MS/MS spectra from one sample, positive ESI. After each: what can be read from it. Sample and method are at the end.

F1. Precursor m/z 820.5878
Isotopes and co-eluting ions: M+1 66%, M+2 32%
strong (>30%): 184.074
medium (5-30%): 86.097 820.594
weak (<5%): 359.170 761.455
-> Ion formula C47H83NO8P+; adduct and structure open. Class: Glycerophospholipids. Elutes at 9.4 min. Energy setting: 25.
Assigned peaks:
- 86.097 C5H12N+
- 184.074 C5H15NO4P+
- 820.594 C47H83NO8P+ (precursor)

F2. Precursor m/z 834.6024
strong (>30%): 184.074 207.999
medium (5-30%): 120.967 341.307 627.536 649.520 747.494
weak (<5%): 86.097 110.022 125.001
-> C48H85NO8P+; most likely C48H84NO8P as [M+H]+. No structure assigned. Class: Glycerophospholipids. Elutes at 9.4 min. Energy setting: 25.
Assigned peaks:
- 86.097 C5H12N+
- 184.074 C5H15NO4P+
- 341.307 C21H41O3+
- 649.520 C36H74O7P+ (C12H11NO lost)

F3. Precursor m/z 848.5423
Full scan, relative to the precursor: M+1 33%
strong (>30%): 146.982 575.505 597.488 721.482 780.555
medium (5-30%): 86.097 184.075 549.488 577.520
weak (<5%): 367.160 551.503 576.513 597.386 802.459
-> Ion formula C45H80NNaO10P+; adduct and structure open. This ion alone may not settle the call. Elutes at 9.4 min. Energy setting: 25.
Assigned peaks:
- 86.097 C5H12N+
- 146.982 C2H5NaO4P+
- 549.488 C33H66NaO4+
- 575.505 C35H68NaO4+
- 577.520 C35H70NaO4+

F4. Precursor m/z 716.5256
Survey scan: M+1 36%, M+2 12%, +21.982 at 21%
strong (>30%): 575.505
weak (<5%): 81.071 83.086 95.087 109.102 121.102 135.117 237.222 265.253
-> PE 34:2, C39H74NO8P, [M+H]+; phosphatidylethanolamine by its class-specific fragments. Elutes at 9.4 min. Energy setting: 25.
Assigned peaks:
- 81.071 C6H9+
- 95.087 C7H11+

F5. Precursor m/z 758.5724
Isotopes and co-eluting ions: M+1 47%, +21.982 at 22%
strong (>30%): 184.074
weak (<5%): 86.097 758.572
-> Lipid PC 34:2 (C42H80NO8P, [M+H]+); chains and positions are not fixed. Elutes at 9.4 min. Energy setting: 25.
Assigned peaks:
- 184.074 C5H15NO4P+
- 758.572 C42H81NO8P+ (precursor)

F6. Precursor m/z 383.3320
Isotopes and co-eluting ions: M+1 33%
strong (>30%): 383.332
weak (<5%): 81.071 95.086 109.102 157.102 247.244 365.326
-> Ion formula C27H43O+; adduct and structure open. Class: Steroids and steroid derivatives. Elutes at 9.5 min. Energy setting: 25.
Assigned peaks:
- 81.071 C6H9+
- 95.086 C7H11+
- 109.102 C8H13+
- 157.102 C12H13+
- 247.244 C18H31+ (C9H12O lost)
- 383.332 C27H43O+ (precursor)

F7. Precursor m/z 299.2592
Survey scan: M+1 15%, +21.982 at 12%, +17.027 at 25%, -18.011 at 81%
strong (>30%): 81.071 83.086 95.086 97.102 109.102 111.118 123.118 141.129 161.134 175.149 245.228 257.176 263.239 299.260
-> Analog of FA 18:2; mass difference +18.0106, +H2O. That gives C18H35O3+. The scaffold is a hypothesis. Elutes at 9.5 min. Energy setting: 25.
Assigned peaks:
- 81.071 C6H9+
- 83.086 C6H11+
- 95.086 C7H11+
- 97.102 C7H13+
- 109.102 C8H13+ (C10H22O3 lost)
- 111.118 C8H15+ (C10H20O3 lost)
- 123.118 C9H15+ (C9H20O3 lost)
- 141.129 C9H17O+ (C9H18O2 lost)
- 161.134 C12H17+ (C6H18O3 lost)
- 245.228 C18H29+ (3 H2O lost)
- 263.239 C18H31O+ (2 H2O lost)
- 299.260 C18H35O3+ (precursor)

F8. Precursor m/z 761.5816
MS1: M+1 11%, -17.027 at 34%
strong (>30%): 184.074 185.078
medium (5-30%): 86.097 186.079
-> Ion formula C41H82N2O8P+; adduct and structure open. This ion alone may not settle the call. Elutes at 9.5 min. Energy setting: 25.
Assigned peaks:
- 86.097 C5H12N+
- 184.074 C5H15NO4P+

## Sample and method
Organism or sample type: Mus musculus
MS platform: Thermo Q Exactive Plus Orbitrap
Run details: genotype: wild type; material: liver; method: positive mode, reversed phase C18; treatment: normal diet; time: 16 weeks; chromatography: Reversed phase; ACQUITY UPLC CSH C18 (100 x 2.1mm,1.7um)
Study: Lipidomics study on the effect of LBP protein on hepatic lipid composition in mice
